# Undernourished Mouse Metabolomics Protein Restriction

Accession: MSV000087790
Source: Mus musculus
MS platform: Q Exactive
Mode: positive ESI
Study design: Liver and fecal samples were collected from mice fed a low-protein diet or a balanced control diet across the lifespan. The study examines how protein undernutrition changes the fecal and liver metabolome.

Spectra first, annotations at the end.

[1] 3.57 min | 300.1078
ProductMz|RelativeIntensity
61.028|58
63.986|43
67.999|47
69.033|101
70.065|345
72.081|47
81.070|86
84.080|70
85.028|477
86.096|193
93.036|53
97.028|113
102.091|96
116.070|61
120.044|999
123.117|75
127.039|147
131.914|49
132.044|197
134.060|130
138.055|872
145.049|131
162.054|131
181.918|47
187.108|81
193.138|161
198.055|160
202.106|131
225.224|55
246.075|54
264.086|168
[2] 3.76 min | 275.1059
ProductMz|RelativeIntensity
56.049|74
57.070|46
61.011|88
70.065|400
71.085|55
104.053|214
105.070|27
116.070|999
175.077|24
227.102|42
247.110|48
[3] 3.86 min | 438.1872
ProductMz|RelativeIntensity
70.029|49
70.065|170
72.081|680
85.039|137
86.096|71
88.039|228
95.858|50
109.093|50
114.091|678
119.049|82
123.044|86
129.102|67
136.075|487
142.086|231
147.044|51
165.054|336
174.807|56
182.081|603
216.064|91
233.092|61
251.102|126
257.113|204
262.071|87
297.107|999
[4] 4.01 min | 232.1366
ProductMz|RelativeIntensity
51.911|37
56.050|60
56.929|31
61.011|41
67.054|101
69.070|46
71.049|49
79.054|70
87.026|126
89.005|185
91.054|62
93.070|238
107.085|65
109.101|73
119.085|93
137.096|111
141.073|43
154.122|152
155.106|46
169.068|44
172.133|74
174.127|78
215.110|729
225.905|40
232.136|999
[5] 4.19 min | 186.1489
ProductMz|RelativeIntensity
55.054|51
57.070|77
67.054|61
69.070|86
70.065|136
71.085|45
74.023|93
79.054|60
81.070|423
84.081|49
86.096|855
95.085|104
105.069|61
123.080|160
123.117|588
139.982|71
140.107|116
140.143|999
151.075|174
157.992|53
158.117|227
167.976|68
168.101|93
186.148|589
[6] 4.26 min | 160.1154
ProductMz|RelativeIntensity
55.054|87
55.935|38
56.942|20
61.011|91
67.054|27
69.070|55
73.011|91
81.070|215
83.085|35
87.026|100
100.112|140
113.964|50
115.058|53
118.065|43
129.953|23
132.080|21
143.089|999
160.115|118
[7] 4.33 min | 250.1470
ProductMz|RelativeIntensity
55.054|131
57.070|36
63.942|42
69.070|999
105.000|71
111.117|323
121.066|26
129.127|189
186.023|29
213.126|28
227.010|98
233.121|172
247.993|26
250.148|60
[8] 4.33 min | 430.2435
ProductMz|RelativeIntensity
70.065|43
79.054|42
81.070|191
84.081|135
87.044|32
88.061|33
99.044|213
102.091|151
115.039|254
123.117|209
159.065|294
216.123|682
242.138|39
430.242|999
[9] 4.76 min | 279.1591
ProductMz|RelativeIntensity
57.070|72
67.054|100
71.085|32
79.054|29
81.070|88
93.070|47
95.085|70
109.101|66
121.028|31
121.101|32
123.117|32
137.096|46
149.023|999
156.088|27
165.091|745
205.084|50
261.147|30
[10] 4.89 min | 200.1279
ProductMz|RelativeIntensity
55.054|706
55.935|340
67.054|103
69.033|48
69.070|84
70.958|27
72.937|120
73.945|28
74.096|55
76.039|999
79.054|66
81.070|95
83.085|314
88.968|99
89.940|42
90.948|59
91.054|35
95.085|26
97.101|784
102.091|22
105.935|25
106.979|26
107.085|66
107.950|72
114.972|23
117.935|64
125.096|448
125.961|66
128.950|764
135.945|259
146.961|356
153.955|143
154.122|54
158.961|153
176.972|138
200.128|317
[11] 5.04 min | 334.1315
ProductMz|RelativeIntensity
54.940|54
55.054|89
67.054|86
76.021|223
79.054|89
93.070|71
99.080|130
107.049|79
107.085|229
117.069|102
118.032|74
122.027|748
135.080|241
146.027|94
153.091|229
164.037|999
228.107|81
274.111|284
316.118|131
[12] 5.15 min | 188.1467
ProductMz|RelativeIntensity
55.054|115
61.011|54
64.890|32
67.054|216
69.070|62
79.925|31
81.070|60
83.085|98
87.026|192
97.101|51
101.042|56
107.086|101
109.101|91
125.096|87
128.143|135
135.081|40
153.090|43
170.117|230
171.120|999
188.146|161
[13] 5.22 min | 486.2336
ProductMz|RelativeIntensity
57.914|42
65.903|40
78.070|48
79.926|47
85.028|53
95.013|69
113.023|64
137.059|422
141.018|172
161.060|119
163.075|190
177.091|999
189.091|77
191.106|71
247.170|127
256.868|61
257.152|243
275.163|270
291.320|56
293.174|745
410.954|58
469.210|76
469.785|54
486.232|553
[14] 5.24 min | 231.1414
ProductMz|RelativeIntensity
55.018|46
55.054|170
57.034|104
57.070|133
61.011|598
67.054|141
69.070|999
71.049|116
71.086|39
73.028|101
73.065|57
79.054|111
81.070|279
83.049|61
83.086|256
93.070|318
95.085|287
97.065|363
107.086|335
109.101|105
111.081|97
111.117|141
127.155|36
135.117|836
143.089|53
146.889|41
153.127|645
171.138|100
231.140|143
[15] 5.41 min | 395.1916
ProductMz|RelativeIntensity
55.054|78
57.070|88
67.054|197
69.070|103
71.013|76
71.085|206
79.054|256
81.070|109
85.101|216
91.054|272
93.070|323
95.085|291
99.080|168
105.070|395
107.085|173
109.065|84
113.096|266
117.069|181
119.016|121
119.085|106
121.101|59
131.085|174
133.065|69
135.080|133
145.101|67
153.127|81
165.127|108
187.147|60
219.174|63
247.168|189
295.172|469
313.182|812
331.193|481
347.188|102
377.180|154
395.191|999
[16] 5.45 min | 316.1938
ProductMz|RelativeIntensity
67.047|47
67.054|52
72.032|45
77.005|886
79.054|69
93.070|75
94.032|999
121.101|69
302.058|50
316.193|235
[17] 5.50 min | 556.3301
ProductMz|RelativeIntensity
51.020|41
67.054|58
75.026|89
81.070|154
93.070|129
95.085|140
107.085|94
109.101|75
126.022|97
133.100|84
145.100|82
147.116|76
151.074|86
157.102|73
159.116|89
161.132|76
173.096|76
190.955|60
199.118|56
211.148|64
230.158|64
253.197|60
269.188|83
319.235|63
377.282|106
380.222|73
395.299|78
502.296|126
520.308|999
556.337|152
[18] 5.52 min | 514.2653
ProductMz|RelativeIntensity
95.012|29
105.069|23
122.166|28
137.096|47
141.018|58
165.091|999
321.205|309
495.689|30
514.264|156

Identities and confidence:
1 (300.1078): Likely formula C13H17NO7 ([M+H]+, ion C13H18NO7+).
Possible structures for C13H17NO7 [M+H]+ (probability): 0.36 O=C(O)c1ccccc1NC1OC(CO)C(O)C(O)C1O | 0.05 anthraniloyl-O-glucose, Nc1ccccc1C(=O)OC1OC(CO)C(O)C(O)C1O | 0.59 not listed
Fragment ions: m/z 61.028 C2H5O2+ | m/z 69.033 C4H5O+ | m/z 70.065 C4H8N+ | m/z 72.081 C4H10N+ | m/z 81.070 C6H9+ | m/z 84.080 C5H10N+ | m/z 85.028 C4H5O2+ | m/z 86.096 C5H12N+ | m/z 97.028 C5H5O2+ | m/z 102.091 C5H12NO+ (C8H6O6 lost) | m/z 116.070 C5H10NO2+ (C8H8O5 lost) | m/z 120.044 C7H6NO+ (C6H12O6 lost) | m/z 123.117 C9H15+ (C4H3NO7 lost) | m/z 127.039 C6H7O3+ (C7H11NO4 lost) | m/z 132.044 C8H6NO+ (C5H12O6 lost) | m/z 134.060 C8H8NO+ (C5H10O6 lost) | m/z 138.055 C7H8NO2+ (C6H10O5 lost) | m/z 145.049 C6H9O4+ (C7H9NO3 lost) | m/z 162.054 C9H8NO2+ (C4H10O5 lost) | m/z 198.055 C12H8NO2+ (CH10O5 lost) | m/z 202.106 C9H16NO4+ (C4H2O3 lost) | m/z 246.075 C13H12NO4+ (3 H2O lost) | m/z 264.086 C13H14NO5+ (2 H2O lost)
2 (275.1059): Likely formula C11H18N2O4S ([M+H]+, ion C11H19N2O4S+). Likely class: Carboxylic acids and derivatives. Confidence 0.99.
Possible structures for C11H18N2O4S [M+H]+ (probability): 0.23 CSCCC(NC=O)C(=O)N1CCCC1C(=O)O (in silico) | 0.77 not listed
Fragment ions: m/z 56.049 C3H6N+ | m/z 57.070 C4H9+ | m/z 61.011 C2H5S+ | m/z 70.065 C4H8N+ | m/z 71.085 C5H11+ | m/z 104.053 C4H10NS+ (C7H9NO4 lost) | m/z 116.070 C5H10NO2+ (C6H9NO2S lost) | m/z 227.102 C10H15N2O4+ (CH4S lost) | m/z 247.110 C10H19N2O3S+ (CO lost)
3 (438.1872): Likely formula C20H27N3O8 ([M+H]+, ion C20H28N3O8+). Likely class: Polypeptides.
Possible structures for C20H27N3O8 [M+H]+ (probability): 0.22 CC(=O)NC(C(=O)NC(CC(=O)O)C(=O)NC(Cc1ccc(O)cc1)C(=O)O)C(C)C (in silico) | 0.78 not listed
Fragment ions: m/z 70.029 C3H4NO+ | m/z 70.065 C4H8N+ | m/z 72.081 C4H10N+ | m/z 85.039 C3H5N2O+ | m/z 86.096 C5H12N+ | m/z 88.039 C3H6NO2+ | m/z 114.091 C6H12NO+ | m/z 119.049 C8H7O+ | m/z 123.044 C7H7O2+ | m/z 129.102 C6H13N2O+ | m/z 136.075 C8H10NO+ | m/z 142.086 C7H12NO2+ | m/z 147.044 C9H7O2+ | m/z 165.054 C9H9O3+ | m/z 182.081 C9H12NO3+ | m/z 216.064 C12H10NO3+ | m/z 233.092 C12H13N2O3+ | m/z 251.102 C12H15N2O4+ (C8H13NO4 lost) | m/z 257.113 C11H17N2O5+ (C9H11NO3 lost) | m/z 262.071 C13H12NO5+ (C7H16N2O3 lost) | m/z 297.107 C13H17N2O6+ (C7H11NO2 lost)
4 (232.1366): Ion formula probably C11H22NO2S+.
Possible structures for C11H21NO2S [M+H]+ (probability): 0.31 2-(oxan-4-yl)-1-(1,4-oxathian-2-yl)ethanamine, NC(CC1CCOCC1)C1CSCCO1 | 0.69 not listed
Fragment ions: m/z 56.050 C3H6N+ (C8H16O2S lost) | m/z 61.011 C2H5S+ (C9H17NO2 lost) | m/z 67.054 C5H7+ (C6H15NO2S lost) | m/z 69.070 C5H9+ (C6H13NO2S lost) | m/z 71.049 C4H7O+ (C7H15NOS lost) | m/z 79.054 C6H7+ (C5H15NO2S lost) | m/z 87.026 C4H7S+ (C7H15NO2 lost) | m/z 89.005 C3H5OS+ (C8H17NO lost) | m/z 91.054 C7H7+ (C4H15NO2S lost) | m/z 93.070 C7H9+ (C4H13NO2S lost) | m/z 107.085 C8H11+ (C3H11NO2S lost) | m/z 109.101 C8H13+ (C3H9NO2S lost) | m/z 119.085 C9H11+ (C2H11NO2S lost) | m/z 137.096 C9H13O+ (C2H9NOS lost) | m/z 141.073 C8H13S+ (C3H9NO2 lost) | m/z 154.122 C9H16NO+ (C2H6OS lost) | m/z 155.106 C9H15O2+ (C2H7NS lost) | m/z 169.068 C9H13OS+ (C2H9NO lost) | m/z 172.133 C9H18NO2+ (C2H4S lost) | m/z 215.110 C11H19O2S+ (NH3 lost) | m/z 232.136 precursor
5 (186.1489): Likely formula C10H19NO2 ([M+H]+, ion C10H20NO2+). Likely class: Carboxylic acids and derivatives. Confidence 0.86.
Possible structures for C10H19NO2 [M+H]+ (probability): 0.14 2-aminodec-9-enoic acid, C=CCCCCCCC(N)C(=O)O | 0.12 5-pentylpyrrolidine-2-carboxylic acid, CCCCCC1CCC(C(=O)O)N1 | 0.03 6-butylpiperidine-2-carboxylic acid, CCCCC1CCCC(C(=O)O)N1 | 0.71 not listed
Fragment ions: m/z 55.054 C4H7+ (C6H13NO2 lost) | m/z 57.070 C4H9+ (C6H11NO2 lost) | m/z 67.054 C5H7+ (C5H13NO2 lost) | m/z 69.070 C5H9+ (C5H11NO2 lost) | m/z 70.065 C4H8N+ (C6H12O2 lost) | m/z 71.085 C5H11+ (C5H9NO2 lost) | m/z 74.023 C2H4NO2+ (C8H16 lost) | m/z 79.054 C6H7+ (C4H13NO2 lost) | m/z 81.070 C6H9+ (C4H11NO2 lost) | m/z 84.081 C5H10N+ (C5H10O2 lost) | m/z 86.096 C5H12N+ (C5H8O2 lost) | m/z 95.085 C7H11+ (C3H9NO2 lost) | m/z 105.069 C8H9+ (C2H11NO2 lost) | m/z 123.080 C8H11O+ (C2H9NO lost) | m/z 123.117 C9H15+ (CH5NO2 lost) | m/z 140.107 C8H14NO+ (C2H6O lost) | m/z 140.143 C9H18N+ (CH2O2 lost) | m/z 158.117 C8H16NO2+ (C2H4 lost) | m/z 186.148 precursor
6 (160.1154): Likely formula C8H17NS ([M+H]+, ion C8H18NS+).
Possible structures for C8H17NS [M+H]+ (probability): 0.21 2-Pentylthiazolidine, CCCCCC1NCCS1 | 0.79 not listed
Fragment ions: m/z 55.054 C4H7+ (C4H11NS lost) | m/z 61.011 C2H5S+ (C6H13N lost) | m/z 69.070 C5H9+ (C3H9NS lost) | m/z 73.011 C3H5S+ (C5H13N lost) | m/z 81.070 C6H9+ (C2H9NS lost) | m/z 87.026 C4H7S+ (C4H11N lost) | m/z 100.112 C6H14N+ (C2H4S lost) | m/z 115.058 C6H11S+ (C2H7N lost) | m/z 143.089 C8H15S+ (NH3 lost) | m/z 160.115 precursor
7 (250.1470): Ion formula C11H24NO3S+; adduct and structure open. Likely class: Carboxylic acids and derivatives. Confidence 1.00.
Fragment ions: m/z 55.054 C4H7+ (C7H17NO3S lost) | m/z 69.070 C5H9+ (C6H15NO3S lost) | m/z 105.000 C3H5O2S+ (C8H19NO lost) | m/z 111.117 C8H15+ (C3H9NO3S lost) | m/z 129.127 C8H17O+ (C3H7NO2S lost) | m/z 233.121 C11H21O3S+ (NH3 lost) | m/z 250.148 precursor
8 (430.2435): Ion formula C21H36NO8+; adduct and structure open. Likely class: Carboxylic acids and derivatives. Confidence 0.99.
Fragment ions: m/z 70.065 C4H8N+ | m/z 79.054 C6H7+ | m/z 81.070 C6H9+ | m/z 84.081 C5H10N+ | m/z 87.044 C4H7O2+ | m/z 99.044 C5H7O2+ | m/z 102.091 C5H12NO+ | m/z 115.039 C5H7O3+ | m/z 123.117 C9H15+ | m/z 159.065 C7H11O4+ | m/z 216.123 C10H18NO4+ | m/z 242.138 C12H20NO4+ (C9H16O4 lost) | m/z 430.242 precursor
9 (279.1591): Likely formula C16H22O4 ([M+H]+, ion C16H23O4+).
Possible structures for C16H22O4 [M+H]+ (probability): 0.26 alpha-Cehc, Cc1c(C)c2c(c(C)c1O)CCC(C)(CCC(=O)O)O2 | 0.04 Dibutyl phthalate, CCCCOC(=O)c1ccccc1C(=O)OCCCC | 0.04 alpha-tocopheronolactone, Cc1c(C)c(O)c(CCC2(C)CCC(=O)O2)c(C)c1O | 0.04 CC(=O)OCC1(C)CCc2c(C)c(O)c(C)c(C)c2O1 | 0.62 not listed
Fragment ions: m/z 57.070 C4H9+ | m/z 67.054 C5H7+ | m/z 81.070 C6H9+ (C10H14O4 lost) | m/z 93.070 C7H9+ (C9H14O4 lost) | m/z 95.085 C7H11+ (C9H12O4 lost) | m/z 109.101 C8H13+ (C8H10O4 lost) | m/z 137.096 C9H13O+ (C7H10O3 lost) | m/z 149.023 C8H5O3+ (C8H18O lost) | m/z 165.091 C10H13O2+ (C6H10O2 lost)
10 (200.1279): Ion formula C10H18NO3+; adduct and structure open. Likely class: Carboxylic acids and derivatives.
Fragment ions: m/z 55.054 C4H7+ (C6H11NO3 lost) | m/z 67.054 C5H7+ (C5H11NO3 lost) | m/z 69.033 C4H5O+ (C6H13NO2 lost) | m/z 69.070 C5H9+ (C5H9NO3 lost) | m/z 74.096 C4H12N+ (C6H6O3 lost) | m/z 76.039 C2H6NO2+ (C8H12O lost) | m/z 79.054 C6H7+ (C4H11NO3 lost) | m/z 81.070 C6H9+ (C4H9NO3 lost) | m/z 83.085 C6H11+ (C4H7NO3 lost) | m/z 97.101 C7H13+ (C3H5NO3 lost) | m/z 107.085 C8H11+ (C2H7NO3 lost) | m/z 125.096 C8H13O+ (C2H5NO2 lost) | m/z 154.122 C9H16NO+ (CH2O2 lost) | m/z 200.128 precursor
11 (334.1315): Likely formula C14H23NO6S ([M+H]+, ion C14H24NO6S+). Likely class: Carboxylic acids and derivatives.
Possible structures for C14H23NO6S [M+H]+ (probability): 0.08 CC(=O)NC(CSC1CC(=O)OC1CCCCCO)C(=O)O | 0.03 CCCCC(O)C1OC(=O)CC1SCC(NC(C)=O)C(=O)O (in silico) | 0.89 not listed
Fragment ions: m/z 55.054 C4H7+ | m/z 67.054 C5H7+ | m/z 76.021 C2H6NS+ | m/z 79.054 C6H7+ | m/z 93.070 C7H9+ | m/z 99.080 C6H11O+ | m/z 107.049 C7H7O+ | m/z 107.085 C8H11+ | m/z 117.069 C9H9+ | m/z 118.032 C4H8NOS+ | m/z 122.027 C3H8NO2S+ | m/z 135.080 C9H11O+ (C5H13NO5S lost) | m/z 146.027 C5H8NO2S+ (C9H16O4 lost) | m/z 153.091 C9H13O2+ (C5H11NO4S lost) | m/z 164.037 C5H10NO3S+ (C9H14O3 lost) | m/z 274.111 C12H20NO4S+ (C2H4O2 lost)
12 (188.1467): Likely formula C10H21NS ([M+H]+, ion C10H22NS+).
Fragment ions: m/z 55.054 C4H7+ (C6H15NS lost) | m/z 61.011 C2H5S+ (C8H17N lost) | m/z 67.054 C5H7+ (C5H15NS lost) | m/z 69.070 C5H9+ (C5H13NS lost) | m/z 81.070 C6H9+ (C4H13NS lost) | m/z 83.085 C6H11+ (C4H11NS lost) | m/z 87.026 C4H7S+ (C6H15N lost) | m/z 97.101 C7H13+ (C3H9NS lost) | m/z 101.042 C5H9S+ (C5H13N lost) | m/z 109.101 C8H13+ (C2H9NS lost) | m/z 128.143 C8H18N+ (C2H4S lost) | m/z 171.120 C10H19S+ (NH3 lost) | m/z 188.146 precursor
13 (486.2336): Likely formula C23H32O10 ([M+NH4]+, ion C23H36NO10+). Confidence 0.94.
Fragment ions: m/z 85.028 C4H5O2+ | m/z 95.013 C5H3O2+ | m/z 113.023 C5H5O3+ | m/z 137.059 C8H9O2+ | m/z 141.018 C6H5O4+ | m/z 161.060 C10H9O2+ | m/z 163.075 C10H11O2+ | m/z 177.091 C11H13O2+ | m/z 189.091 C12H13O2+ | m/z 191.106 C12H15O2+ | m/z 247.170 C16H23O2+ | m/z 275.163 C17H23O3+ | m/z 293.174 C17H25O4+ (C6H11NO6 lost) | m/z 486.232 precursor
14 (231.1414): Ion formula C12H23O2S+; adduct and structure open.
Fragment ions: m/z 55.018 C3H3O+ (C9H20OS lost) | m/z 55.054 C4H7+ (C8H16O2S lost) | m/z 57.034 C3H5O+ (C9H18OS lost) | m/z 57.070 C4H9+ (C8H14O2S lost) | m/z 61.011 C2H5S+ (C10H18O2 lost) | m/z 67.054 C5H7+ (C7H16O2S lost) | m/z 69.070 C5H9+ (C7H14O2S lost) | m/z 71.049 C4H7O+ (C8H16OS lost) | m/z 73.028 C3H5O2+ (C9H18S lost) | m/z 73.065 C4H9O+ (C8H14OS lost) | m/z 79.054 C6H7+ (C6H16O2S lost) | m/z 81.070 C6H9+ (C6H14O2S lost) | m/z 83.049 C5H7O+ (C7H16OS lost) | m/z 83.086 C6H11+ (C6H12O2S lost) | m/z 93.070 C7H9+ (C5H14O2S lost) | m/z 95.085 C7H11+ (C5H12O2S lost) | m/z 97.065 C6H9O+ (C6H14OS lost) | m/z 107.086 C8H11+ (C4H12O2S lost) | m/z 109.101 C8H13+ (C4H10O2S lost) | m/z 111.081 C7H11O+ (C5H12OS lost) | m/z 111.117 C8H15+ (C4H8O2S lost) | m/z 135.117 C10H15+ (C2H8O2S lost) | m/z 143.089 C8H15S+ (C4H8O2 lost) | m/z 153.127 C10H17O+ (C2H6OS lost) | m/z 171.138 C10H19O2+ (C2H4S lost) | m/z 231.140 precursor
15 (395.1916): Level 4: C24H25F2N2O+.
Fragment ions: m/z 55.054 C4H7+ | m/z 57.070 C4H9+ | m/z 67.054 C5H7+ | m/z 69.070 C5H9+ | m/z 71.085 C5H11+ | m/z 79.054 C6H7+ | m/z 81.070 C6H9+ | m/z 85.101 C6H13+ | m/z 91.054 C7H7+ | m/z 93.070 C7H9+ | m/z 95.085 C7H11+ | m/z 99.080 C6H11O+ | m/z 105.070 C8H9+ | m/z 107.085 C8H11+ | m/z 109.065 C7H9O+ | m/z 113.096 C7H13O+ | m/z 117.069 C9H9+ | m/z 119.085 C9H11+ | m/z 121.101 C9H13+ | m/z 131.085 C10H11+ | m/z 133.065 C9H9O+ | m/z 135.080 C9H11O+ | m/z 145.101 C11H13+ | m/z 153.127 C10H17O+ | m/z 165.127 C11H17O+ | m/z 187.147 C14H19+ | m/z 295.172 C20H22FN+• | m/z 331.193 C23H25NO+• | m/z 377.180 C24H23F2N2+ (H2O lost) | m/z 395.191 precursor
16 (316.1938): Ion formula C16H30NO3S+; adduct and structure open. Confidence 0.92.
Fragment ions: m/z 67.054 C5H7+ | m/z 77.005 C2H5OS+ | m/z 79.054 C6H7+ | m/z 93.070 C7H9+ | m/z 94.032 C2H8NOS+ | m/z 121.101 C9H13+ (C7H17NO3S lost) | m/z 316.193 precursor
17 (556.3301): Ion formula C29H50NO7S+; adduct and structure open. Likely class: Steroids and steroid derivatives.
Fragment ions: m/z 67.054 C5H7+ | m/z 75.026 C3H7S+ | m/z 81.070 C6H9+ | m/z 93.070 C7H9+ | m/z 95.085 C7H11+ | m/z 107.085 C8H11+ | m/z 109.101 C8H13+ | m/z 126.022 C2H8NO3S+ | m/z 133.100 C10H13+ | m/z 145.100 C11H13+ | m/z 147.116 C11H15+ | m/z 151.074 C9H11O2+ | m/z 157.102 C12H13+ | m/z 159.116 C12H15+ | m/z 161.132 C12H17+ | m/z 173.096 C12H13O+ | m/z 211.148 C16H19+ | m/z 377.282 C27H37O+ (C2H13NO6S lost) | m/z 395.299 C20H43O7+ (C9H7NS lost) | m/z 502.296 C29H44NO4S+ (3 H2O lost) | m/z 520.308 C29H46NO5S+ (2 H2O lost)
18 (514.2653): Likely formula C25H36O10 ([M+NH4]+, ion C25H40NO10+). Likely class: Organooxygen compounds. Confidence 0.97.
Possible structures for C25H36O10 [M+NH4]+ (probability): 0.16 alpha-CMBHC glucuronide, Cc1c(C)c2c(c(C)c1OC1OC(C(=O)O)C(O)C(O)C1O)CCC(C)(CCCC(C)C(=O)O)O2 | 0.84 not listed
Fragment ions: m/z 137.096 C9H13O+ | m/z 141.018 C6H5O4+ | m/z 165.091 C10H13O2+ | m/z 321.205 C19H29O4+ (C6H11NO6 lost) | m/z 514.264 precursor
